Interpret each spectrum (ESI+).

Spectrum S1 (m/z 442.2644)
55.0187 74 C3H3O+
57.0343 146 C3H5O+
61.0292 81 C2H5O2+
69.0342 243 C4H5O+
71.0134 36
73.0292 179 C3H5O2+
81.0341 46 C5H5O+
85.0290 999 C4H5O2+
91.0397 60 C3H7O3+
97.0289 351 C5H5O2+
99.0444 47 C5H7O2+
103.0394 30 C4H7O3+
109.0287 81 C6H5O2+
115.0394 102 C5H7O3+
127.0390 263 C6H7O3+
133.0495 166 C5H9O4+
145.0495 548 C6H9O4+
163.0602 231 C6H11O5+
Call: Level 2: 2-octoxy-6-[[(2S,3R,4S,5R)-3,4,5-trihydroxyoxan-2-yl]oxymethyl]oxane-3,4,5-triol | C19H36O10 | [M+NH4]+ | CCCCCCCCOC1OC(COC2OCC(O)C(O)C2O)C(O)C(O)C1O Regioisomers cannot be ruled out by MS2. Collision energy 27.5.

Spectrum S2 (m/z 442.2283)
55.0550 38
57.0343 53 C3H5O+
61.0292 81 C2H5O2+
69.0342 328 C4H5O+
81.0341 82 C5H5O+
85.0290 999 C4H5O2+
86.0969 64
91.0394 46 C3H7O3+
97.0290 262 C5H5O2+
109.0288 67 C6H5O2+
127.0392 229 C6H7O3+
145.0495 450 C6H9O4+
158.0600 38
163.0602 152 C6H11O5+
280.1177 49
381.1515 67
389.1591 54
407.1689 42
Call: Likely formula C18H32O11 ([M+NH4]+, ion C18H36NO11+). Collision energy 27.5.

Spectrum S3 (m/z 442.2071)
143.0858 75 C11H11+
155.0855 136 C12H11+
169.1014 95 C13H13+
283.1332 95 C18H19O3+ (loss of C3H13NO6)
301.1430 96 C18H21O4+ (loss of C3H11NO5)
317.1742 116
325.1440 96 C20H21O4+ (loss of CH11NO5)
329.1389 122 C19H21O5+ (loss of C2H11NO4)
343.1541 191 C20H23O5+ (loss of CH9NO4)
345.1696 82 C20H25O5+ (loss of CH7NO4)
347.1487 371 C19H23O6+ (loss of C2H9NO3)
361.1650 154 C20H25O6+ (loss of CH7NO3)
363.1791 113
371.1488 99 C21H23O6+ (loss of H9NO3)
389.1592 496 C21H25O7+ (loss of 2 H2O + NH3)
407.1700 468 C21H27O8+ (loss of H2O + NH3)
425.1804 254 C21H29O9+ (loss of NH3)
442.2074 999 C21H32NO9+ precursor
Call: Likely formula C21H28O9 ([M+NH4]+, ion C21H32NO9+). Collision energy 27.5.

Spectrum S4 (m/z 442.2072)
69.0757 145
85.0291 78 C4H5O2+
91.0549 80 C7H7+
117.0704 44 C9H9+
129.0696 103 C10H9+
131.0857 399 C10H11+
143.0857 67 C11H11+
149.0601 53 C9H9O2+
157.0653 77 C11H9O+
161.0599 41 C10H9O2+
161.0964 51 C11H13O+
171.1183 53
175.0756 190 C11H11O2+
189.0911 96 C12H13O2+
217.1224 999 C14H17O2+
218.1271 39
245.1187 111
263.1280 149 C15H19O4+ (loss of C6H13NO5)
Call: Likely formula C21H28O9 ([M+NH4]+, ion C21H32NO9+). Collision energy 27.5.
Candidates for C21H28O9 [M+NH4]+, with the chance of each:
Ainsliaside B, C=C1C(=O)OC2C=C(C)CCC=C(C(=O)OC3OC(CO)C(O)C(O)C3O)CCC12: 12%
CC(C)C1CCC(C(=O)OC2OC(CO)C(O)C(O)C2O)c2ccc(C(=O)O)cc21 (in silico): 5%
something else: 83%

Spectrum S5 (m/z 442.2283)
55.0187 33
57.0344 42 C3H5O+
61.0294 69 C2H5O2+
69.0344 303 C4H5O+
71.0500 33
73.0291 41 C3H5O2+
81.0342 94 C5H5O+
83.0861 35
85.0291 999 C4H5O2+
86.0970 42
91.0396 47 C3H7O3+
97.0290 218 C5H5O2+
99.0447 49 C5H7O2+
109.0289 92 C6H5O2+
127.0392 230 C6H7O3+
139.0390 28
145.0496 464 C6H9O4+
163.0604 185 C6H11O5+
Call: Likely formula C18H32O11 ([M+NH4]+, ion C18H36NO11+). Likely class: Fatty Acyls. Collision energy 27.5.

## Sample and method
Organism listed for the study: Schisandra chinensis
MS platform: Q Exactive
Title: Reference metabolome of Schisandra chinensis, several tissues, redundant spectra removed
